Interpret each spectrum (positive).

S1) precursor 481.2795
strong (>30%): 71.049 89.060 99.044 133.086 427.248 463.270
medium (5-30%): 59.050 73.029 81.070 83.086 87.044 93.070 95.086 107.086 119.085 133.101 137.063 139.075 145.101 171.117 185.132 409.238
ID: Ion formula probably C26H41O8+. Confidence 0.84. Retention 245 s.
Peaks:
  59.050 C3H7O+
  71.049 C4H7O+
  73.029 C3H5O2+
  81.070 C6H9+
  83.086 C6H11+
  87.044 C4H7O2+
  89.060 C4H9O2+
  93.070 C7H9+
  95.086 C7H11+
  99.044 C5H7O2+
  107.086 C8H11+
  119.085 C9H11+
  139.075 C8H11O2+
  145.101 C11H13+
  171.117 C13H15+
  185.132 C14H17+
  409.238 C26H33O4+ loss of H8O4
  427.248 C26H35O5+ loss of 3 H2O
  463.270 C26H39O7+ loss of H2O

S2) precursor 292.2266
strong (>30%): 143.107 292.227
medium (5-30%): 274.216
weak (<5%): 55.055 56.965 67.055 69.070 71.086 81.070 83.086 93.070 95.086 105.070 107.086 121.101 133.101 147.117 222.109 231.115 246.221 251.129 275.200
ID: Ion formula C18H30NO2+; adduct and structure open. Confidence 0.99. Retention 249 s.
Peaks:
  67.055 C5H7+
  71.086 C5H11+
  81.070 C6H9+
  83.086 C6H11+
  95.086 C7H11+ loss of C11H19NO2
  107.086 C8H11+ loss of C10H19NO2
  121.101 C9H13+ loss of C9H17NO2
  143.107 C8H15O2+ loss of C10H15N
  274.216 C18H28NO+ loss of H2O
  275.200 C18H27O2+ loss of NH3
  292.227 C18H30NO2+ (precursor)

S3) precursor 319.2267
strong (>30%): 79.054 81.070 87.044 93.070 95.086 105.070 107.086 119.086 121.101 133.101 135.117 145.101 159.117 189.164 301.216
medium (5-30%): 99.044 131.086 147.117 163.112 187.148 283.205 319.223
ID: Ion formula C20H31O3+; adduct and structure open. Confidence 1.00. Retention 249 s.
Peaks:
  79.054 C6H7+
  81.070 C6H9+
  87.044 C4H7O2+
  93.070 C7H9+
  95.086 C7H11+
  99.044 C5H7O2+
  105.070 C8H9+
  107.086 C8H11+
  119.086 C9H11+
  121.101 C9H13+ loss of C11H18O3
  131.086 C10H11+ loss of C10H20O3
  135.117 C10H15+ loss of C10H16O3
  145.101 C11H13+ loss of C9H18O3
  147.117 C11H15+ loss of C9H16O3
  159.117 C12H15+ loss of C8H16O3
  163.112 C11H15O+ loss of C9H16O2
  187.148 C14H19+ loss of C6H12O3
  189.164 C14H21+ loss of C6H10O3
  283.205 C20H27O+ loss of 2 H2O
  301.216 C20H29O2+ loss of H2O
  319.223 C20H31O3+ (precursor)

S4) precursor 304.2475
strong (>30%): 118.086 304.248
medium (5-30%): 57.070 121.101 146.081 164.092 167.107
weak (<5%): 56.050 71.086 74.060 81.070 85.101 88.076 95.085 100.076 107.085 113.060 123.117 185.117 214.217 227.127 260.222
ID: Likely formula C16H34NO4 ([M]+, ion C16H34NO4+). Confidence 0.79. Retention 255 s.
Structure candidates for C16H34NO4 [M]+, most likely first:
  22% CCCCCCCCCC[N+](CCO)(CCO)CC(=O)O (in silico)
  78% something else
Peaks:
  57.070 C4H9+
  71.086 C5H11+
  74.060 C3H8NO+
  85.101 C6H13+
  88.076 C4H10NO+
  100.076 C5H10NO+
  118.086 C5H12NO2+ loss of C11H22O2
  121.101 C9H13+ loss of C7H21NO4
  146.081 C6H12NO3+ loss of C10H22O
  164.092 C6H14NO4+ loss of C10H20
  167.107 C10H15O2+ loss of C6H19NO2
  214.217 C13H28NO+ loss of C3H6O3
  260.222 C14H30NO3+ loss of C2H4O
  304.248 C16H34NO4+ (precursor)

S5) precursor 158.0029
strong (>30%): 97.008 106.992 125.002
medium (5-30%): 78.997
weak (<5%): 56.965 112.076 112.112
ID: Not annotated. Retention 255 s.

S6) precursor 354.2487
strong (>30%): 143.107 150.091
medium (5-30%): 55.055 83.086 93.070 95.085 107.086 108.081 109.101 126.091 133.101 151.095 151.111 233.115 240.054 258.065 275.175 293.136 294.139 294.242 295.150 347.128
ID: Ion formula C16H36NO7+; adduct and structure open. Confidence 0.98. Retention 257 s.
Peaks:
  55.055 C4H7+
  83.086 C6H11+
  93.070 C7H9+
  95.085 C7H11+
  107.086 C8H11+
  109.101 C8H13+
  143.107 C8H15O2+
  150.091 C9H12NO+
  151.111 C10H15O+

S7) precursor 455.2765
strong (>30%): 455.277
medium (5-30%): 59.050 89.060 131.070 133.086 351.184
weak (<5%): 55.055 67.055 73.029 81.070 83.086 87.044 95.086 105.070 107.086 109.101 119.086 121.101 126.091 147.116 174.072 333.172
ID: Ion formula C26H40NaO5+; adduct and structure open. This ion alone may not settle the call. Confidence 0.95. Retention 257 s.
Peaks:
  55.055 C4H7+
  59.050 C3H7O+
  67.055 C5H7+
  73.029 C3H5O2+
  81.070 C6H9+
  83.086 C6H11+
  87.044 C4H7O2+
  95.086 C7H11+
  105.070 C8H9+
  107.086 C8H11+
  109.101 C8H13+
  119.086 C9H11+
  121.101 C9H13+
  131.070 C6H11O3+
  147.116 C11H15+
  455.277 C26H40NaO5+ (precursor)

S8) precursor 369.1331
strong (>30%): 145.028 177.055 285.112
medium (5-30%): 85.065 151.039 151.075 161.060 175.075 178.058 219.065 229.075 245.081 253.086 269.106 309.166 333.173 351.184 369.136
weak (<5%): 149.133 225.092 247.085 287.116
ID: C21H20O6, [M+H]+: curcumin or an isomer (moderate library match). c1c(C=CC(=O)CC(=O)C=Cc2ccc(O)c(OC)c2)ccc(O)c1OC The spectrum does not separate it from COc1cc(C=CC(=O)C=C(O)C=Cc2ccc(O)c(OC)c2)ccc1O. (Phenylpropanoids and polyketides / Diarylheptanoids). Retention 265 s.
Peaks:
  145.028 C9H5O2+
  151.039 C8H7O3+
  151.075 C9H11O2+
  161.060 C10H9O2+
  175.075 C11H11O2+ loss of C10H10O4
  177.055 C10H9O3+ loss of C11H12O3
  219.065 C12H11O4+ loss of C9H10O2
  225.092 C15H13O2+ loss of C6H8O4
  245.081 C14H13O4+ loss of C7H8O2
  253.086 C16H13O3+ loss of C5H8O3
  285.112 C17H17O4+ loss of C4H4O2
  369.136 C21H21O6+ (precursor)

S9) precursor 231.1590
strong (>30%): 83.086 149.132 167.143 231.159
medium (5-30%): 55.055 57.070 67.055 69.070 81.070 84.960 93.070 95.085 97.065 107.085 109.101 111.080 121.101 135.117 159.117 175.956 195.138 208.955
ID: Likely formula C12H22O4 ([M+H]+, ion C12H23O4+). Confidence 0.96. Retention 271 s.
Structure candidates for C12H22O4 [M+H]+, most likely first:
  39% Dodecanedioic acid, O=C(O)CCCCCCCCCCC(=O)O
  61% something else
Peaks:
  55.055 C4H7+ loss of C8H16O4
  57.070 C4H9+ loss of C8H14O4
  67.055 C5H7+ loss of C7H16O4
  69.070 C5H9+ loss of C7H14O4
  81.070 C6H9+ loss of C6H14O4
  83.086 C6H11+ loss of C6H12O4
  93.070 C7H9+ loss of C5H14O4
  95.085 C7H11+ loss of C5H12O4
  97.065 C6H9O+ loss of C6H14O3
  107.085 C8H11+ loss of C4H12O4
  109.101 C8H13+ loss of C4H10O4
  111.080 C7H11O+ loss of C5H12O3
  121.101 C9H13+ loss of C3H10O4
  135.117 C10H15+ loss of C2H8O4
  149.132 C11H17+ loss of CH6O4
  159.117 C12H15+ loss of H8O4
  167.143 C11H19O+ loss of CH2O2 + H2O
  195.138 C12H19O2+ loss of 2 H2O
  231.159 C12H23O4+ (precursor)

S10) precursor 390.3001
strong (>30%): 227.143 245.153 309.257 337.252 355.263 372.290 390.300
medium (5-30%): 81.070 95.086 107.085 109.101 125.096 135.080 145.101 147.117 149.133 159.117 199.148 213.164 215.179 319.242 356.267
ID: Ion formula C24H40NO3+; adduct and structure open. Class: Steroids and steroid derivatives. Confidence 0.98. Retention 272 s.
Peaks:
  81.070 C6H9+
  95.086 C7H11+
  107.085 C8H11+
  109.101 C8H13+
  125.096 C8H13O+
  135.080 C9H11O+
  145.101 C11H13+
  147.117 C11H15+
  149.133 C11H17+
  159.117 C12H15+
  199.148 C15H19+ loss of C9H21NO3
  213.164 C16H21+ loss of C8H19NO3
  215.179 C16H23+ loss of C8H17NO3
  245.153 C16H21O2+ loss of C8H19NO
  309.257 C23H33+ loss of CH7NO3
  319.242 C24H31+ loss of H9NO3
  337.252 C24H33O+ loss of 2 H2O + NH3
  355.263 C24H35O2+ loss of H2O + NH3
  372.290 C24H38NO2+ loss of H2O
  390.300 C24H40NO3+ (precursor)

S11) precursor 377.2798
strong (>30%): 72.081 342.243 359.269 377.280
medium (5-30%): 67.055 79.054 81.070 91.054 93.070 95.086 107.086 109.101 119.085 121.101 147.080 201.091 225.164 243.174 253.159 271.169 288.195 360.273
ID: Likely formula C22H36N2O3 ([M+H]+, ion C22H37N2O3+). Confidence 0.95. Retention 277 s.
Peaks:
  67.055 C5H7+
  72.081 C4H10N+
  79.054 C6H7+
  81.070 C6H9+
  91.054 C7H7+
  93.070 C7H9+
  95.086 C7H11+
  107.086 C8H11+
  109.101 C8H13+
  119.085 C9H11+
  121.101 C9H13+
  147.080 C10H11O+
  201.091 C13H13O2+ loss of C9H24N2O
  243.174 C17H23O+ loss of C5H14N2O2
  288.195 C18H26NO2+ loss of C4H11NO
  342.243 C22H32NO2+ loss of H2O + NH3
  359.269 C22H35N2O2+ loss of H2O
  377.280 C22H37N2O3+ (precursor)

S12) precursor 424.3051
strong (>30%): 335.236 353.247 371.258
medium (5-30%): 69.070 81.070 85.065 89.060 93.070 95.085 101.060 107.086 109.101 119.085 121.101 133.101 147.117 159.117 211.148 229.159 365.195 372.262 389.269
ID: Likely formula C24H38O5 ([M+NH4]+, ion C24H42NO5+). Class: Steroids and steroid derivatives. Confidence 0.93. Retention 277 s.
Structure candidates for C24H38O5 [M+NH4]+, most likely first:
  22% 7-Ketodeoxycholic acid, CC(CCC(=O)O)C1CCC2C3C(=O)CC4CC(O)CCC4(C)C3CC(O)C12C
  5% CC(CCC(=O)O)C1CCC2C3C(=O)C(O)C4CC(O)CCC4(C)C3CCC12C
  4% 6beta,12alpha-Dihydroxy-3-oxo-5beta-cholan-24-oic Acid, CC(CCC(=O)O)C1CCC2C3CC(O)C4CC(=O)CCC4(C)C3CC(O)C12C
  3% CC(CCC(=O)O)C1CCC2C3CCC4CC(O)CC(=O)C4(C)C3CC(O)C12C
  66% something else
Peaks:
  69.070 C5H9+
  81.070 C6H9+
  85.065 C5H9O+
  93.070 C7H9+
  95.085 C7H11+
  101.060 C5H9O2+
  107.086 C8H11+
  109.101 C8H13+
  119.085 C9H11+
  121.101 C9H13+
  147.117 C11H15+
  159.117 C12H15+
  211.148 C16H19+
  229.159 C16H21O+ loss of C8H21NO4
  335.236 C24H31O+ loss of H11NO4
  353.247 C24H33O2+ loss of H9NO3
  371.258 C24H35O3+ loss of 2 H2O + NH3
  389.269 C24H37O4+ loss of H2O + NH3

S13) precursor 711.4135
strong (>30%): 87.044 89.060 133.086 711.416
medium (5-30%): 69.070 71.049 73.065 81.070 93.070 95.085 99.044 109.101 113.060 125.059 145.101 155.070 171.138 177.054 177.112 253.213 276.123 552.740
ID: Likely formula C32H64O15 ([M+Na]+, ion C32H64NaO15+). This ion alone may not settle the call. Confidence 0.92. Retention 280 s.
Peaks:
  69.070 C5H9+
  71.049 C4H7O+
  73.065 C4H9O+
  81.070 C6H9+
  87.044 C4H7O2+
  89.060 C4H9O2+
  93.070 C7H9+
  95.085 C7H11+
  99.044 C5H7O2+
  109.101 C8H13+
  113.060 C6H9O2+
  125.059 C7H9O2+
  145.101 C11H13+
  155.070 C8H11O3+
  171.138 C10H19O2+
  177.054 C10H9O3+
  177.112 C8H17O4+
  253.213 C14H30NaO2+
  711.416 C32H64NaO15+ (precursor)

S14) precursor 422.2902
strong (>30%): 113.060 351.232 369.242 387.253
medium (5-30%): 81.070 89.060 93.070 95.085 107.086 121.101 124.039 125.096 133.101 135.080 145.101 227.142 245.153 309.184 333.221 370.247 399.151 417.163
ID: Likely formula C24H36O5 ([M+NH4]+, ion C24H40NO5+). Confidence 0.94. Retention 285 s.
Peaks:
  81.070 C6H9+
  93.070 C7H9+
  95.085 C7H11+
  107.086 C8H11+
  113.060 C6H9O2+
  121.101 C9H13+
  125.096 C8H13O+
  135.080 C9H11O+
  145.101 C11H13+
  227.142 C16H19O+ loss of C8H21NO4
  245.153 C16H21O2+ loss of C8H19NO3
  309.184 C21H25O2+ loss of C3H15NO3
  333.221 C24H29O+ loss of H11NO4
  351.232 C24H31O2+ loss of H9NO3
  369.242 C24H33O3+ loss of 2 H2O + NH3
  387.253 C24H35O4+ loss of H2O + NH3

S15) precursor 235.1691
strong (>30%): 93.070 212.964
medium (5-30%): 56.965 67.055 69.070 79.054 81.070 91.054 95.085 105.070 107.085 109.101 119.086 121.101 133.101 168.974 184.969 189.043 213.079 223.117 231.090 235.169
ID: Ion formula C15H23O2+; adduct and structure open. Confidence 1.00. Retention 286 s.
Peaks:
  67.055 C5H7+ loss of C10H16O2
  69.070 C5H9+ loss of C10H14O2
  79.054 C6H7+ loss of C9H16O2
  81.070 C6H9+ loss of C9H14O2
  91.054 C7H7+ loss of C8H16O2
  93.070 C7H9+ loss of C8H14O2
  95.085 C7H11+ loss of C8H12O2
  105.070 C8H9+ loss of C7H14O2
  107.085 C8H11+ loss of C7H12O2
  109.101 C8H13+ loss of C7H10O2
  119.086 C9H11+ loss of C6H12O2
  121.101 C9H13+ loss of C6H10O2
  235.169 C15H23O2+ (precursor)

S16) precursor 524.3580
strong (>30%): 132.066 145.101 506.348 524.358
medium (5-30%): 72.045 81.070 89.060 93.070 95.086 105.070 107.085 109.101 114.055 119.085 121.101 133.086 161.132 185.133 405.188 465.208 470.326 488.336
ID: Likely formula C29H49NO7 ([M+H]+, ion C29H50NO7+). Class: Steroids and steroid derivatives. Confidence 0.79. Retention 287 s.
Peaks:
  72.045 C3H6NO+
  81.070 C6H9+
  93.070 C7H9+
  95.086 C7H11+
  105.070 C8H9+
  107.085 C8H11+
  109.101 C8H13+
  114.055 C5H8NO2+
  119.085 C9H11+
  121.101 C9H13+
  132.066 C5H10NO3+
  145.101 C11H13+
  161.132 C12H17+
  185.133 C14H17+
  470.326 C29H44NO4+ loss of 3 H2O
  488.336 C29H46NO5+ loss of 2 H2O
  506.348 C29H48NO6+ loss of H2O
  524.358 C29H50NO7+ (precursor)

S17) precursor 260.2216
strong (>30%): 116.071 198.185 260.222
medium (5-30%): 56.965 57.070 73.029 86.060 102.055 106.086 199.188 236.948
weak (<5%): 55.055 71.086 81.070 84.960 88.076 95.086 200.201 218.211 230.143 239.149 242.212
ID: Ion formula C14H30NO3+; adduct and structure open. Confidence 0.96. Retention 290 s.
Peaks:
  57.070 C4H9+
  73.029 C3H5O2+ loss of C11H25NO
  81.070 C6H9+ loss of C8H21NO3
  86.060 C4H8NO+ loss of C10H22O2
  95.086 C7H11+ loss of C7H19NO3
  102.055 C4H8NO2+ loss of C10H22O
  106.086 C4H12NO2+ loss of C10H18O
  116.071 C5H10NO2+ loss of C9H20O
  198.185 C12H24NO+ loss of C2H6O2
  260.222 C14H30NO3+ (precursor)

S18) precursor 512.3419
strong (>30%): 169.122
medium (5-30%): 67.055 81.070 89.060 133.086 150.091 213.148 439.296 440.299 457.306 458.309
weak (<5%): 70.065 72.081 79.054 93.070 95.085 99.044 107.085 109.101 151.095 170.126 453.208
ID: Ion formula C24H50NO10+; adduct and structure open. Confidence 0.94. Retention 292 s.
Peaks:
  67.055 C5H7+
  79.054 C6H7+
  81.070 C6H9+
  89.060 C4H9O2+
  99.044 C5H7O2+
  109.101 C8H13+
  150.091 C9H12NO+
  169.122 C10H17O2+
  213.148 C12H21O3+
  440.299 C24H42NO6+ loss of H8O4
  458.309 C24H44NO7+ loss of 3 H2O

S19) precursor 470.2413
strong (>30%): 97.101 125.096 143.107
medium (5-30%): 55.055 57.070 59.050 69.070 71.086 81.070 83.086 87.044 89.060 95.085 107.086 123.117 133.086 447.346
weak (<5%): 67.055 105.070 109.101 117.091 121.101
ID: Likely formula C20H36O9S ([M+NH4]+, ion C20H40NO9S+). Confidence 0.91. Retention 292 s.
Peaks:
  55.055 C4H7+
  57.070 C4H9+
  59.050 C3H7O+
  67.055 C5H7+
  69.070 C5H9+
  71.086 C5H11+
  81.070 C6H9+
  83.086 C6H11+
  87.044 C4H7O2+
  89.060 C4H9O2+
  95.085 C7H11+
  97.101 C7H13+
  107.086 C8H11+
  109.101 C8H13+
  117.091 C6H13O2+
  121.101 C9H13+
  123.117 C9H15+
  125.096 C8H13O+
  143.107 C8H15O2+

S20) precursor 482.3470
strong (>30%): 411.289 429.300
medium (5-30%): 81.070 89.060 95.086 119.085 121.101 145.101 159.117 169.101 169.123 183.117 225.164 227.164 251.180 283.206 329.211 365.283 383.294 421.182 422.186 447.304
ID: Likely formula C27H44O6 ([M+NH4]+, ion C27H48NO6+). Class: Steroids and steroid derivatives. Confidence 0.96. Retention 294 s.
Peaks:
  81.070 C6H9+
  95.086 C7H11+
  119.085 C9H11+
  121.101 C9H13+
  145.101 C11H13+
  159.117 C12H15+
  169.101 C13H13+
  169.123 C10H17O2+
  183.117 C14H15+
  225.164 C17H21+
  227.164 C13H23O3+
  251.180 C19H23+
  365.283 C26H37O+ loss of CH11NO5
  383.294 C26H39O2+ loss of CH9NO4
  411.289 C27H39O3+ loss of H9NO3
  429.300 C27H41O4+ loss of 2 H2O + NH3

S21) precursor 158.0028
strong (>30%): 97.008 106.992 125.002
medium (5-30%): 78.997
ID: Unassigned. Retention 295 s.

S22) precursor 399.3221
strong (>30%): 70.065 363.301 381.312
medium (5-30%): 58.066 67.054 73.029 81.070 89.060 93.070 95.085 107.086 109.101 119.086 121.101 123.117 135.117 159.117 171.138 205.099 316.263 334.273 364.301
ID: Likely formula C22H42N2O4 ([M+H]+, ion C22H43N2O4+). Confidence 0.91. Retention 295 s.
Peaks:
  58.066 C3H8N+
  67.054 C5H7+
  70.065 C4H8N+
  73.029 C3H5O2+
  81.070 C6H9+
  93.070 C7H9+
  95.085 C7H11+
  107.086 C8H11+
  109.101 C8H13+
  119.086 C9H11+
  121.101 C9H13+
  123.117 C9H15+
  135.117 C10H15+
  159.117 C12H15+
  171.138 C10H19O2+
  316.263 C21H34NO+ loss of CH9NO3
  334.273 C21H36NO2+ loss of CH7NO2
  363.301 C22H39N2O2+ loss of 2 H2O
  381.312 C22H41N2O3+ loss of H2O

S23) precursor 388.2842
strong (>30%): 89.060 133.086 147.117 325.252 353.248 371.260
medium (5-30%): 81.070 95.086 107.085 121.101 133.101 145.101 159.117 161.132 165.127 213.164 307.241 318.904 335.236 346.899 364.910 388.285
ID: Ion formula C24H38NO3+; adduct and structure open. Class: Steroids and steroid derivatives. Confidence 1.00. Retention 296 s.
Peaks:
  81.070 C6H9+
  95.086 C7H11+
  107.085 C8H11+
  121.101 C9H13+
  145.101 C11H13+
  147.117 C11H15+
  159.117 C12H15+
  161.132 C12H17+
  165.127 C11H17O+
  213.164 C16H21+ loss of C8H17NO3
  307.241 C23H31+ loss of CH7NO3
  325.252 C23H33O+ loss of CH5NO2
  335.236 C24H31O+ loss of 2 H2O + NH3
  353.248 C24H33O2+ loss of H2O + NH3
  371.260 C24H35O3+ loss of NH3
  388.285 C24H38NO3+ (precursor)

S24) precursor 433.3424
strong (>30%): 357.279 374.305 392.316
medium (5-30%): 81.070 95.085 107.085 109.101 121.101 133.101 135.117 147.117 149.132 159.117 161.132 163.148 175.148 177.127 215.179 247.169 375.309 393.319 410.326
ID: Ion formula C26H45N2O3+; adduct and structure open. This ion alone may not settle the call. Confidence 0.94. Retention 297 s.
Peaks:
  81.070 C6H9+
  95.085 C7H11+
  107.085 C8H11+
  109.101 C8H13+
  121.101 C9H13+
  135.117 C10H15+
  147.117 C11H15+
  149.132 C11H17+
  159.117 C12H15+
  161.132 C12H17+
  163.148 C12H19+
  175.148 C13H19+
  177.127 C12H17O+
  215.179 C16H23+
  247.169 C16H23O2+ loss of C10H22N2O
  357.279 C24H37O2+ loss of C2H8N2O
  374.305 C24H40NO2+ loss of C2H5NO
  392.316 C24H42NO3+ loss of C2H3N

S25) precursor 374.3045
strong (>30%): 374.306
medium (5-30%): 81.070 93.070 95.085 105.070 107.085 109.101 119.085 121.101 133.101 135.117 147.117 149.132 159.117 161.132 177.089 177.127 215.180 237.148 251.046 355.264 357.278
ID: Ion formula C24H40NO2+; adduct and structure open. Class: Steroids and steroid derivatives. Confidence 1.00. Retention 298 s.
Peaks:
  81.070 C6H9+
  93.070 C7H9+
  95.085 C7H11+
  105.070 C8H9+
  107.085 C8H11+
  109.101 C8H13+
  119.085 C9H11+
  121.101 C9H13+
  135.117 C10H15+
  147.117 C11H15+
  149.132 C11H17+
  159.117 C12H15+
  161.132 C12H17+
  177.127 C12H17O+ loss of C12H23NO
  215.180 C16H23+ loss of C8H17NO2
  357.278 C24H37O2+ loss of NH3
  374.306 C24H40NO2+ (precursor)

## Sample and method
Organism: Homo sapiens
Mass spectrometer: Q Exactive
Study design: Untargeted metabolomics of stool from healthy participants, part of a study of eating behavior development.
Material: stool
Extract: ethanol-water (9:1)
Clinical group: healthy
Method: C18 RP-UHPLC, Q Exactive, positive mode
Data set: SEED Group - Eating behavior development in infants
